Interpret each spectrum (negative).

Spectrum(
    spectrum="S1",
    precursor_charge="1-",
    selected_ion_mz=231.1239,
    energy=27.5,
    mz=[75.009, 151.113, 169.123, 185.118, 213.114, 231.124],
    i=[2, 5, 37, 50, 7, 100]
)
Composition C11H19O5-; not identified further. Likely class: Hydroxy acids and derivatives.
Peak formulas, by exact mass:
- m/z 75.009 C2H3O3-
- m/z 151.113 C10H15O- (loss of CH4O4)
- m/z 169.123 C10H17O2- (loss of CH2O3)
- m/z 185.118 C10H17O3- (loss of CH2O2)
- m/z 213.114 C11H17O4- (loss of H2O)
- m/z 231.124 C11H19O5- (precursor)

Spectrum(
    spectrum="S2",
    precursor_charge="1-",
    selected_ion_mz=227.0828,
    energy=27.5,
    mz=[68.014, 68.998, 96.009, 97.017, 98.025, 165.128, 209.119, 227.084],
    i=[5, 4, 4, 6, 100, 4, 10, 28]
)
Likely formula C13H12N2O2 ([M-H]-, ion C13H11N2O2-). Likely class: Indoles and derivatives.
Peak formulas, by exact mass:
- m/z 68.014 C3H2NO-
- m/z 68.998 C3HO2-
- m/z 96.009 C4H2NO2-
- m/z 98.025 C4H4NO2-
- m/z 227.084 C13H11N2O2- (precursor)
Ranked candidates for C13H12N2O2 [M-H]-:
- 36% 5-(1H-indol-3-ylmethyl)pyrrolidine-2,4-dione, O=C1CC(=O)C(Cc2c[nH]c3ccccc23)N1
- 64% other

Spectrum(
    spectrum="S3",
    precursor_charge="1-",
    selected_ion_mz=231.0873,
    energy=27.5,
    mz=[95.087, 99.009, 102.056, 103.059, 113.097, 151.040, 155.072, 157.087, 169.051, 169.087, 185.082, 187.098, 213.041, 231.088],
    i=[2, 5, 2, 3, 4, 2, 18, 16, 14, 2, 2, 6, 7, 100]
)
Composition C10H15O6-; not identified further.
Peak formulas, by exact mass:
- m/z 95.087 C7H11-
- m/z 99.009 C4H3O3-
- m/z 113.097 C7H13O-
- m/z 151.040 C8H7O3- (loss of C2H8O3)
- m/z 155.072 C8H11O3- (loss of C2H4O3)
- m/z 157.087 C8H13O3- (loss of C2H2O3)
- m/z 169.051 C8H9O4- (loss of C2H6O2)
- m/z 169.087 C9H13O3- (loss of CH2O3)
- m/z 185.082 C9H13O4- (loss of CH2O2)
- m/z 187.098 C9H15O4- (loss of CO2)
- m/z 231.088 C10H15O6- (precursor)

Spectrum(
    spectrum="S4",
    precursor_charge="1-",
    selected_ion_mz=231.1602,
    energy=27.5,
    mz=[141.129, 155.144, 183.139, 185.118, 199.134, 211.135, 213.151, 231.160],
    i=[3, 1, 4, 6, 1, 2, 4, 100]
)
Likely formula C12H24O4 ([M-H]-, ion C12H23O4-).
Peak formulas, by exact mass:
- m/z 141.129 C9H17O- (loss of C3H6O3)
- m/z 155.144 C10H19O- (loss of C2H4O3)
- m/z 183.139 C11H19O2- (loss of CH4O2)
- m/z 185.118 C10H17O3- (loss of C2H6O)
- m/z 199.134 C11H19O3- (loss of CH4O)
- m/z 213.151 C12H21O3- (loss of H2O)
- m/z 231.160 C12H23O4- (precursor)
Ranked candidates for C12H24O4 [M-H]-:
- 12% O=C(O)CCCCCCCCC(O)CCO (in silico)
- 4% 11,12-dihydroxydodecanoic acid, O=C(O)CCCCCCCCCC(O)CO
- 4% 10,11-dihydroxydodecanoic acid, CC(O)C(O)CCCCCCCCC(=O)O
- 80% other

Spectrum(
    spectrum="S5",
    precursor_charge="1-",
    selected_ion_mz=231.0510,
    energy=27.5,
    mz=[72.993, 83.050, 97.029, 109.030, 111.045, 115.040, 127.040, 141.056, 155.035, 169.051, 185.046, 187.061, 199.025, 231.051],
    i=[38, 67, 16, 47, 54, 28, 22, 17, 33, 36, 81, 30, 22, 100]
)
Composition C9H11O7-; not identified further.
Peak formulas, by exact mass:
- m/z 72.993 C2HO3-
- m/z 83.050 C5H7O-
- m/z 97.029 C5H5O2-
- m/z 109.030 C6H5O2-
- m/z 111.045 C6H7O2-
- m/z 115.040 C5H7O3-
- m/z 127.040 C6H7O3-
- m/z 141.056 C7H9O3- (loss of C2H2O4)
- m/z 155.035 C7H7O4- (loss of C2H4O3)
- m/z 169.051 C8H9O4- (loss of CH2O3)
- m/z 185.046 C8H9O5- (loss of CH2O2)
- m/z 187.061 C8H11O5- (loss of CO2)
- m/z 199.025 C8H7O6- (loss of CH4O)
- m/z 231.051 C9H11O7- (precursor)

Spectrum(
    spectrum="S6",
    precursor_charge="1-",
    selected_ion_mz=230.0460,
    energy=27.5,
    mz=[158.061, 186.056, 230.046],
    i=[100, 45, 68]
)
Likely formula C12H9NO4 ([M-H]-, ion C12H8NO4-).
Peak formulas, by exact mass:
- m/z 158.061 C10H8NO- (loss of C2O3)
- m/z 186.056 C11H8NO2- (loss of CO2)
- m/z 230.046 C12H8NO4- (precursor)
Ranked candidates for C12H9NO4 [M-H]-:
- 10% O=C(O)C(=O)Nc1cccc2ccc(O)cc12 (in silico)
- 7% 2-[4-(2,5-dioxopyrrol-1-yl)phenyl]acetic acid, O=C(O)Cc1ccc(N2C(=O)C=CC2=O)cc1
- 83% other

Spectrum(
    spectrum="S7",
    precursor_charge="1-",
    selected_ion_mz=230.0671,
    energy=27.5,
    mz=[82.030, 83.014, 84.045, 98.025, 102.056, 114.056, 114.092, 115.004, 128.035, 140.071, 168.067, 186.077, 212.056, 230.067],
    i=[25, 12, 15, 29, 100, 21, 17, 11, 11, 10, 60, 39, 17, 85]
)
Composition C9H12NO6-; not identified further. Likely class: Carboxylic acids and derivatives.
Peak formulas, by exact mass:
- m/z 82.030 C4H4NO-
- m/z 83.014 C4H3O2-
- m/z 84.045 C4H6NO-
- m/z 98.025 C4H4NO2-
- m/z 102.056 C4H8NO2-
- m/z 114.056 C5H8NO2-
- m/z 114.092 C6H12NO-
- m/z 115.004 C4H3O4-
- m/z 128.035 C5H6NO3-
- m/z 140.071 C7H10NO2- (loss of C2H2O4)
- m/z 168.067 C8H10NO3- (loss of CH2O3)
- m/z 186.077 C8H12NO4- (loss of CO2)
- m/z 212.056 C9H10NO5- (loss of H2O)
- m/z 230.067 C9H12NO6- (precursor)

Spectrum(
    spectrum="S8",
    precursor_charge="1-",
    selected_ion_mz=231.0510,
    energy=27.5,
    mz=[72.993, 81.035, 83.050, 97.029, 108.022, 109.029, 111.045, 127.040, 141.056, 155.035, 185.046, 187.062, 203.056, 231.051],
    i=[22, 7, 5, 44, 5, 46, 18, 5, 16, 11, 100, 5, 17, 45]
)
Composition C9H11O7-; not identified further.
Peak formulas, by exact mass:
- m/z 72.993 C2HO3-
- m/z 81.035 C5H5O-
- m/z 83.050 C5H7O-
- m/z 97.029 C5H5O2-
- m/z 109.029 C6H5O2-
- m/z 111.045 C6H7O2-
- m/z 127.040 C6H7O3-
- m/z 141.056 C7H9O3- (loss of C2H2O4)
- m/z 155.035 C7H7O4- (loss of C2H4O3)
- m/z 185.046 C8H9O5- (loss of CH2O2)
- m/z 187.062 C8H11O5- (loss of CO2)
- m/z 203.056 C8H11O6- (loss of CO)
- m/z 231.051 C9H11O7- (precursor)

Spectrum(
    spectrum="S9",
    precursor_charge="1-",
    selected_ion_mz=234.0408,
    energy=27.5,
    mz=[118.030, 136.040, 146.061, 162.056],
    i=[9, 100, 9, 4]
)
Likely formula C11H9NO5 ([M-H]-, ion C11H8NO5-). Likely class: Benzene and substituted derivatives.
Peak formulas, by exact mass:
- m/z 118.030 C7H4NO-
- m/z 136.040 C7H6NO2- (loss of C4H2O3)
- m/z 146.061 C9H8NO- (loss of C2O4)
- m/z 162.056 C9H8NO2- (loss of C2O3)
Ranked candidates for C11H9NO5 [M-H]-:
- 37% 4-[[(Z)-3-carboxyprop-2-enoyl]amino]benzoic acid, O=C(O)C=CC(=O)Nc1ccc(C(=O)O)cc1
- 5% 3-[[(E)-3-carboxyprop-2-enoyl]amino]benzoic acid, O=C(O)C=CC(=O)Nc1cccc(C(=O)O)c1
- 3% 4-(2-formyl-4-hydroxyanilino)-4-oxobut-2-enoic acid, O=Cc1cc(O)ccc1NC(=O)C=CC(=O)O
- 55% other

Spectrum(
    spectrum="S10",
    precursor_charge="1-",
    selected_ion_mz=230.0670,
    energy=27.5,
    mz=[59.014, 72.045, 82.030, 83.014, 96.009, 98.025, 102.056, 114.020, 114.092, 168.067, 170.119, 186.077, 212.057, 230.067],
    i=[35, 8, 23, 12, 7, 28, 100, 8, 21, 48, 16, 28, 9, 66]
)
Composition C9H12NO6-; not identified further. Likely class: Carboxylic acids and derivatives.
Peak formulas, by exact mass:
- m/z 59.014 C2H3O2-
- m/z 72.045 C3H6NO-
- m/z 82.030 C4H4NO-
- m/z 83.014 C4H3O2-
- m/z 96.009 C4H2NO2-
- m/z 98.025 C4H4NO2-
- m/z 102.056 C4H8NO2-
- m/z 114.020 C4H4NO3-
- m/z 114.092 C6H12NO-
- m/z 168.067 C8H10NO3- (loss of CH2O3)
- m/z 186.077 C8H12NO4- (loss of CO2)
- m/z 212.057 C9H10NO5- (loss of H2O)
- m/z 230.067 C9H12NO6- (precursor)

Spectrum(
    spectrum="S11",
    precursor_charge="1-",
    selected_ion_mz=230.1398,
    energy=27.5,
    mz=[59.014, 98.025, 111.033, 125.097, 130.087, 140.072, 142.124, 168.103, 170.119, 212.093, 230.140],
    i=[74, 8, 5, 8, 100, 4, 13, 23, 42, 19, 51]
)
Composition C11H20NO4-; not identified further. Likely class: Carboxylic acids and derivatives.
Peak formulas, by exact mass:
- m/z 59.014 C2H3O2-
- m/z 98.025 C4H4NO2-
- m/z 125.097 C8H13O-
- m/z 130.087 C6H12NO2-
- m/z 140.072 C7H10NO2- (loss of C4H10O2)
- m/z 142.124 C8H16NO- (loss of C3H4O3)
- m/z 168.103 C9H14NO2- (loss of C2H6O2)
- m/z 170.119 C9H16NO2- (loss of C2H4O2)
- m/z 230.140 C11H20NO4- (precursor)

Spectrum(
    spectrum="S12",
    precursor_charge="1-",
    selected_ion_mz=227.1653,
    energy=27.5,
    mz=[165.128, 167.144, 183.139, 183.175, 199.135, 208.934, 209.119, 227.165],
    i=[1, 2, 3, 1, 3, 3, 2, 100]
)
Composition C13H23O3-; not identified further.
Peak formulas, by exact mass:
- m/z 165.128 C11H17O- (loss of C2H6O2)
- m/z 167.144 C11H19O- (loss of C2H4O2)
- m/z 183.139 C11H19O2- (loss of C2H4O)
- m/z 183.175 C12H23O- (loss of CO2)
- m/z 199.135 C11H19O3- (loss of C2H4)
- m/z 227.165 C13H23O3- (precursor)

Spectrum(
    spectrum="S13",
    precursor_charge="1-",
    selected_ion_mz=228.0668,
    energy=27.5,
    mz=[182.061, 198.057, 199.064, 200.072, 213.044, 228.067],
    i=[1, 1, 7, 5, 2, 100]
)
Composition C13H10NO3-; not identified further.
Peak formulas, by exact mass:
- m/z 182.061 C12H8NO- (loss of CH2O2)
- m/z 199.064 C12H9NO2-•
- m/z 200.072 C12H10NO2- (loss of CO)
- m/z 213.044 C12H7NO3-•
- m/z 228.067 C13H10NO3- (precursor)

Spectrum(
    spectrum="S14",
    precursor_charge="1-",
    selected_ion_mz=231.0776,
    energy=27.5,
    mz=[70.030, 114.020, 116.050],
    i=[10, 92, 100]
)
Composition C12H11N2O3-; not identified further.
Peak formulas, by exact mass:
- m/z 70.030 C3H4NO-
- m/z 114.020 C4H4NO3-
- m/z 116.050 C8H6N-

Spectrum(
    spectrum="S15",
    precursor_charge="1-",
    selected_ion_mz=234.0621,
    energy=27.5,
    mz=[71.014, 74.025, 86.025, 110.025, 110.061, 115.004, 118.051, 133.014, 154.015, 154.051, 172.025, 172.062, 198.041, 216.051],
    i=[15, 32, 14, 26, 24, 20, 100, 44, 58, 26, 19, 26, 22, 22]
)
Composition C8H12NO7-; not identified further. Likely class: Carboxylic acids and derivatives.
Peak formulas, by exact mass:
- m/z 71.014 C3H3O2-
- m/z 74.025 C2H4NO2-
- m/z 86.025 C3H4NO2-
- m/z 110.025 C5H4NO2-
- m/z 110.061 C6H8NO-
- m/z 115.004 C4H3O4-
- m/z 118.051 C4H8NO3-
- m/z 133.014 C4H5O5-
- m/z 154.015 C6H4NO4- (loss of C2H8O3)
- m/z 154.051 C7H8NO3- (loss of CH4O4)
- m/z 172.025 C6H6NO5- (loss of C2H6O2)
- m/z 172.062 C7H10NO4- (loss of CH2O3)
- m/z 198.041 C8H8NO5- (loss of 2 H2O)
- m/z 216.051 C8H10NO6- (loss of H2O)

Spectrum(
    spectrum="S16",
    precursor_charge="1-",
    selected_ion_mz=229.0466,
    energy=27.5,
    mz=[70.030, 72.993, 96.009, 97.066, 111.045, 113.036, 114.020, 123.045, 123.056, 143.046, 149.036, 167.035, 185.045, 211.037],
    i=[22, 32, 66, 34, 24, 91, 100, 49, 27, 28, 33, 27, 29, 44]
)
Composition C8H9N2O6-; not identified further.
Peak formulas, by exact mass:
- m/z 70.030 C3H4NO-
- m/z 72.993 C2HO3-
- m/z 96.009 C4H2NO2-
- m/z 97.066 C6H9O-
- m/z 111.045 C6H7O2-
- m/z 113.036 C4H5N2O2-
- m/z 114.020 C4H4NO3-
- m/z 123.045 C7H7O2-
- m/z 123.056 C6H7N2O-
- m/z 143.046 C5H7N2O3- (loss of C3H2O3)
- m/z 149.036 C7H5N2O2- (loss of CH4O4)
- m/z 211.037 C8H7N2O5- (loss of H2O)

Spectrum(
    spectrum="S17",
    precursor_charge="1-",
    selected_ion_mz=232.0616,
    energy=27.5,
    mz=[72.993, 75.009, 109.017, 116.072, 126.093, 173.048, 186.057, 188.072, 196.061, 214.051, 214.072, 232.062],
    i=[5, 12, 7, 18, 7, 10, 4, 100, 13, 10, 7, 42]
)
Likely formula C12H11NO4 ([M-H]-, ion C12H10NO4-).
Peak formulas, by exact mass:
- m/z 72.993 C2HO3-
- m/z 75.009 C2H3O3-
- m/z 186.057 C11H8NO2- (loss of CH2O2)
- m/z 188.072 C11H10NO2- (loss of CO2)
- m/z 214.051 C12H8NO3- (loss of H2O)
- m/z 232.062 C12H10NO4- (precursor)
Ranked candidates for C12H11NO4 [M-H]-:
- 41% 3-(4-hydroxy-2-oxo-1H-quinolin-3-yl)propanoic acid, O=C(O)CCc1c(O)c2ccccc2[nH]c1=O
- 6% 2-(4-hydroxy-2-oxo-1H-quinolin-3-yl)propanoic acid, CC(C(=O)O)c1c(O)c2ccccc2[nH]c1=O
- 5% 3-(3-hydroxy-2-oxo-1H-quinolin-4-yl)propanoic acid, O=C(O)CCc1c(O)c(=O)[nH]c2ccccc12
- 48% other

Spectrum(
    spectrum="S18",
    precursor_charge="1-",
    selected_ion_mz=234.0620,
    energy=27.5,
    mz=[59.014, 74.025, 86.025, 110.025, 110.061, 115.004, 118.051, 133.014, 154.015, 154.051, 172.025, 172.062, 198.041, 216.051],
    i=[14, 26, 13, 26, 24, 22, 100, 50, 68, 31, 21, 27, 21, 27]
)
Composition C8H12NO7-; not identified further. Likely class: Carboxylic acids and derivatives.
Peak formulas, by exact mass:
- m/z 59.014 C2H3O2-
- m/z 74.025 C2H4NO2-
- m/z 86.025 C3H4NO2-
- m/z 110.025 C5H4NO2-
- m/z 110.061 C6H8NO-
- m/z 115.004 C4H3O4-
- m/z 118.051 C4H8NO3-
- m/z 133.014 C4H5O5-
- m/z 154.015 C6H4NO4- (loss of C2H8O3)
- m/z 154.051 C7H8NO3- (loss of CH4O4)
- m/z 172.025 C6H6NO5- (loss of C2H6O2)
- m/z 172.062 C7H10NO4- (loss of CH2O3)
- m/z 198.041 C8H8NO5- (loss of 2 H2O)
- m/z 216.051 C8H10NO6- (loss of H2O)

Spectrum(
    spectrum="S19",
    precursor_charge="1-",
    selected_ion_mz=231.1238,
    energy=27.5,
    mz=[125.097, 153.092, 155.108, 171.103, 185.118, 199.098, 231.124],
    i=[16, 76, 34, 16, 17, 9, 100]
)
Composition C11H19O5-; not identified further.
Peak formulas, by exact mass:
- m/z 125.097 C8H13O-
- m/z 153.092 C9H13O2- (loss of C2H6O3)
- m/z 155.108 C9H15O2- (loss of C2H4O3)
- m/z 171.103 C9H15O3- (loss of C2H4O2)
- m/z 185.118 C10H17O3- (loss of CH2O2)
- m/z 199.098 C10H15O4- (loss of CH4O)
- m/z 231.124 C11H19O5- (precursor)

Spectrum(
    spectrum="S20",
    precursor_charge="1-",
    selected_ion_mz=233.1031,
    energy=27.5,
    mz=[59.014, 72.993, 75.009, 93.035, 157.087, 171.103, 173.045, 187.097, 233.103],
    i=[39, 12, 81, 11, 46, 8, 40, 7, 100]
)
Composition C10H17O6-; not identified further. Likely class: Hydroxy acids and derivatives.
Peak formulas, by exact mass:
- m/z 59.014 C2H3O2-
- m/z 72.993 C2HO3-
- m/z 75.009 C2H3O3-
- m/z 93.035 C6H5O-
- m/z 157.087 C8H13O3- (loss of C2H4O3)
- m/z 171.103 C9H15O3- (loss of CH2O3)
- m/z 173.045 C7H9O5- (loss of C3H8O)
- m/z 187.097 C9H15O4- (loss of CH2O2)
- m/z 233.103 C10H17O6- (precursor)

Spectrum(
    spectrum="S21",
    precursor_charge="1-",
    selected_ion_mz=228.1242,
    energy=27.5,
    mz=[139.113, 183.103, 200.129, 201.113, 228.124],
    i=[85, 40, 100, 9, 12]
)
Likely formula C11H19NO4 ([M-H]-, ion C11H18NO4-). Likely class: Fatty Acyls.
Peak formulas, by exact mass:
- m/z 139.113 C9H15O- (loss of C2H3NO3)
- m/z 183.103 C10H15O3- (loss of CH3NO)
- m/z 200.129 C10H18NO3- (loss of CO)
- m/z 201.113 C10H17O4- (loss of HCN)
- m/z 228.124 C11H18NO4- (precursor)

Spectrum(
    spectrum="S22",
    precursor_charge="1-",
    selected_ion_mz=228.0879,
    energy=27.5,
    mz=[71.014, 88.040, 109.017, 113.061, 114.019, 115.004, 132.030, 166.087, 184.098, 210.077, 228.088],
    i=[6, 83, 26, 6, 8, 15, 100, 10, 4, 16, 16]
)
Likely formula C10H15NO5 ([M-H]-, ion C10H14NO5-). Likely class: Carboxylic acids and derivatives.
Peak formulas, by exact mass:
- m/z 71.014 C3H3O2-
- m/z 88.040 C3H6NO2-
- m/z 109.017 C5H3NO2-•
- m/z 113.061 C6H9O2-
- m/z 114.019 C4H4NO3-
- m/z 115.004 C4H3O4-
- m/z 132.030 C4H6NO4- (loss of C6H8O)
- m/z 166.087 C9H12NO2- (loss of CH2O3)
- m/z 184.098 C9H14NO3- (loss of CO2)
- m/z 210.077 C10H12NO4- (loss of H2O)
- m/z 228.088 C10H14NO5- (precursor)
Ranked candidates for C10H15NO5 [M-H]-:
- 16% CCC=CCC(=O)NC(CC(=O)O)C(=O)O (in silico)
- 4% CC(C)=CCC(=O)NC(CC(=O)O)C(=O)O (in silico)
- 80% other

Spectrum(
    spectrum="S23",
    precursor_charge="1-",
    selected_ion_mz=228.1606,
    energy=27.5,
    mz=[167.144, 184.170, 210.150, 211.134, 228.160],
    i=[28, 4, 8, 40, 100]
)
Likely formula C12H23NO3 ([M-H]-, ion C12H22NO3-). Likely class: Fatty Acyls.
Peak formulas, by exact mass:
- m/z 167.144 C11H19O- (loss of CH3NO2)
- m/z 184.170 C11H22NO- (loss of CO2)
- m/z 210.150 C12H20NO2- (loss of H2O)
- m/z 211.134 C12H19O3- (loss of NH3)
- m/z 228.160 C12H22NO3- (precursor)
Ranked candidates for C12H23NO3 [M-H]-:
- 12% 12-amino-12-oxododecanoic acid, NC(=O)CCCCCCCCCCC(=O)O (in silico)
- 88% other

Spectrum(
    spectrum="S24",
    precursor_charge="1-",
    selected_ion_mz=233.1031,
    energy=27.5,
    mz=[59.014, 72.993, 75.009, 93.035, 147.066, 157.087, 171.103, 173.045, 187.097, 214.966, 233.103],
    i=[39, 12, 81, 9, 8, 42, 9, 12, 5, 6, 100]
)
Composition C10H17O6-; not identified further. Likely class: Hydroxy acids and derivatives.
Peak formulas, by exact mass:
- m/z 59.014 C2H3O2-
- m/z 72.993 C2HO3-
- m/z 75.009 C2H3O3-
- m/z 93.035 C6H5O-
- m/z 147.066 C6H11O4- (loss of C4H6O2)
- m/z 157.087 C8H13O3- (loss of C2H4O3)
- m/z 171.103 C9H15O3- (loss of CH2O3)
- m/z 173.045 C7H9O5- (loss of C3H8O)
- m/z 187.097 C9H15O4- (loss of CH2O2)
- m/z 233.103 C10H17O6- (precursor)

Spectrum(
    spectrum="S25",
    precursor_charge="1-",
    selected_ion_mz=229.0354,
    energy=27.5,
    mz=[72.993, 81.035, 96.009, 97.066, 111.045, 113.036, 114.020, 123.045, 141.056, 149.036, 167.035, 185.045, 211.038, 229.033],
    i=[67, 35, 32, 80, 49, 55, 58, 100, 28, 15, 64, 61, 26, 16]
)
Likely formula C9H10O7 ([M-H]-, ion C9H9O7-).
Peak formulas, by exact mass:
- m/z 72.993 C2HO3-
- m/z 81.035 C5H5O-
- m/z 97.066 C6H9O-
- m/z 111.045 C6H7O2-
- m/z 123.045 C7H7O2-
- m/z 141.056 C7H9O3- (loss of C2O4)
- m/z 167.035 C8H7O4- (loss of CH2O3)
- m/z 185.045 C8H9O5- (loss of CO2)
- m/z 229.033 C9H9O7- (precursor)

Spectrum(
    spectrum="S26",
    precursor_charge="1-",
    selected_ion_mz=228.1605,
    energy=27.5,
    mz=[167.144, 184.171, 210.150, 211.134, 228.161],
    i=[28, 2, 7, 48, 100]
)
Likely formula C12H23NO3 ([M-H]-, ion C12H22NO3-). Likely class: Fatty Acyls.
Peak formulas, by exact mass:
- m/z 167.144 C11H19O- (loss of CH3NO2)
- m/z 184.171 C11H22NO- (loss of CO2)
- m/z 210.150 C12H20NO2- (loss of H2O)
- m/z 211.134 C12H19O3- (loss of NH3)
- m/z 228.161 C12H22NO3- (precursor)
Ranked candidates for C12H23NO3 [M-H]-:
- 12% 12-amino-12-oxododecanoic acid, NC(=O)CCCCCCCCCCC(=O)O (in silico)
- 88% other

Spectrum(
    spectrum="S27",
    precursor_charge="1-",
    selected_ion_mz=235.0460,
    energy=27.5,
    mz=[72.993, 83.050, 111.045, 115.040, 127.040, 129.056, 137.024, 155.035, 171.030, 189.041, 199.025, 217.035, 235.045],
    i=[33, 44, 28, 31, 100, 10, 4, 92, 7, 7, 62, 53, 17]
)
Composition C8H11O8-; not identified further.
Peak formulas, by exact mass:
- m/z 72.993 C2HO3-
- m/z 83.050 C5H7O-
- m/z 111.045 C6H7O2-
- m/z 115.040 C5H7O3-
- m/z 127.040 C6H7O3-
- m/z 129.056 C6H9O3-
- m/z 137.024 C7H5O3- (loss of CH6O5)
- m/z 155.035 C7H7O4- (loss of CH4O4)
- m/z 171.030 C7H7O5- (loss of CH2O2 + H2O)
- m/z 189.041 C7H9O6- (loss of CH2O2)
- m/z 199.025 C8H7O6- (loss of 2 H2O)
- m/z 217.035 C8H9O7- (loss of H2O)
- m/z 235.045 C8H11O8- (precursor)

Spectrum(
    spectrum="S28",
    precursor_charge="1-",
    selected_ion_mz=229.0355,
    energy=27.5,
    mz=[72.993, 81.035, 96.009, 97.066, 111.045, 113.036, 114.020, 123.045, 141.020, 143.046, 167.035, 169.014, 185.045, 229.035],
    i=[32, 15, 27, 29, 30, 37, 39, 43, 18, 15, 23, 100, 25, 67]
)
Composition C9H9O7-; not identified further.
Peak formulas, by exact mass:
- m/z 72.993 C2HO3-
- m/z 81.035 C5H5O-
- m/z 97.066 C6H9O-
- m/z 111.045 C6H7O2-
- m/z 123.045 C7H7O2-
- m/z 141.020 C6H5O4- (loss of C3H4O3)
- m/z 167.035 C8H7O4- (loss of CH2O3)
- m/z 169.014 C7H5O5- (loss of C2H4O2)
- m/z 185.045 C8H9O5- (loss of CO2)
- m/z 229.035 C9H9O7- (precursor)

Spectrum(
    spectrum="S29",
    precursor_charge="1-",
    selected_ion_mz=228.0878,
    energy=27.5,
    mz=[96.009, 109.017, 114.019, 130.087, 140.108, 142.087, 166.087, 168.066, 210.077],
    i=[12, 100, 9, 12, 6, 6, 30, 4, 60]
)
Likely formula C10H15NO5 ([M-H]-, ion C10H14NO5-). Likely class: Carboxylic acids and derivatives.
Peak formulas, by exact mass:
- m/z 96.009 C4H2NO2-
- m/z 109.017 C5H3NO2-•
- m/z 114.019 C4H4NO3-
- m/z 130.087 C6H12NO2- (loss of C4H2O3)
- m/z 140.108 C8H14NO- (loss of C2O4)
- m/z 142.087 C7H12NO2- (loss of C3H2O3)
- m/z 166.087 C9H12NO2- (loss of CH2O3)
- m/z 168.066 C8H10NO3- (loss of C2H4O2)
- m/z 210.077 C10H12NO4- (loss of H2O)

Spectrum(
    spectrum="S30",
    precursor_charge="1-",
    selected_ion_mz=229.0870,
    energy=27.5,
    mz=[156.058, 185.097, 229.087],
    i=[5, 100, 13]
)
Composition C14H13O3-; not identified further.
Peak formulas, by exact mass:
- m/z 185.097 C13H13O- (loss of CO2)
- m/z 229.087 C14H13O3- (precursor)

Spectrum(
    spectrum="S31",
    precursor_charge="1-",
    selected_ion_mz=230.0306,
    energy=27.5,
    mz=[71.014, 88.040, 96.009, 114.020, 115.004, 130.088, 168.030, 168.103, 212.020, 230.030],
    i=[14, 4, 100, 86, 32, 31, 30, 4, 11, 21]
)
Composition C8H8NO7-; not identified further. Likely class: Carboxylic acids and derivatives.
Peak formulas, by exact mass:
- m/z 71.014 C3H3O2-
- m/z 96.009 C4H2NO2-
- m/z 114.020 C4H4NO3-
- m/z 115.004 C4H3O4-
- m/z 168.030 C7H6NO4- (loss of CH2O3)
- m/z 212.020 C8H6NO6- (loss of H2O)
- m/z 230.030 C8H8NO7- (precursor)

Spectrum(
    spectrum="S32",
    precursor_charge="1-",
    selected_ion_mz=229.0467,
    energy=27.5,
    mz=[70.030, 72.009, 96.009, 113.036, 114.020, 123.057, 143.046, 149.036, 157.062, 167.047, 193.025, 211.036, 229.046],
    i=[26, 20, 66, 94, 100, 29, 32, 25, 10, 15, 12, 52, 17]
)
Composition C8H9N2O6-; not identified further.
Peak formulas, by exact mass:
- m/z 70.030 C3H4NO-
- m/z 72.009 C2H2NO2-
- m/z 96.009 C4H2NO2-
- m/z 113.036 C4H5N2O2-
- m/z 114.020 C4H4NO3-
- m/z 123.057 C6H7N2O-
- m/z 143.046 C5H7N2O3- (loss of C3H2O3)
- m/z 149.036 C7H5N2O2- (loss of CH4O4)
- m/z 157.062 C6H9N2O3- (loss of C2O3)
- m/z 167.047 C7H7N2O3- (loss of CH2O3)
- m/z 193.025 C8H5N2O4- (loss of 2 H2O)
- m/z 211.036 C8H7N2O5- (loss of H2O)
- m/z 229.046 C8H9N2O6- (precursor)

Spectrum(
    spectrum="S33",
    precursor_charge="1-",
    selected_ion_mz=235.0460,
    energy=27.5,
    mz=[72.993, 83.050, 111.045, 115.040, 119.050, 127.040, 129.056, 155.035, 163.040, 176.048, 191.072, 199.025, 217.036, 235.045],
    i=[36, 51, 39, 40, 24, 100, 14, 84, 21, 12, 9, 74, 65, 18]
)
Composition C8H11O8-; not identified further.
Peak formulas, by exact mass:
- m/z 72.993 C2HO3-
- m/z 83.050 C5H7O-
- m/z 111.045 C6H7O2-
- m/z 115.040 C5H7O3-
- m/z 127.040 C6H7O3-
- m/z 129.056 C6H9O3-
- m/z 155.035 C7H7O4- (loss of CH4O4)
- m/z 199.025 C8H7O6- (loss of 2 H2O)
- m/z 217.036 C8H9O7- (loss of H2O)
- m/z 235.045 C8H11O8- (precursor)

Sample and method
Species named by the depositors: Coptis chinensis
Acquired on: Q Exactive
Data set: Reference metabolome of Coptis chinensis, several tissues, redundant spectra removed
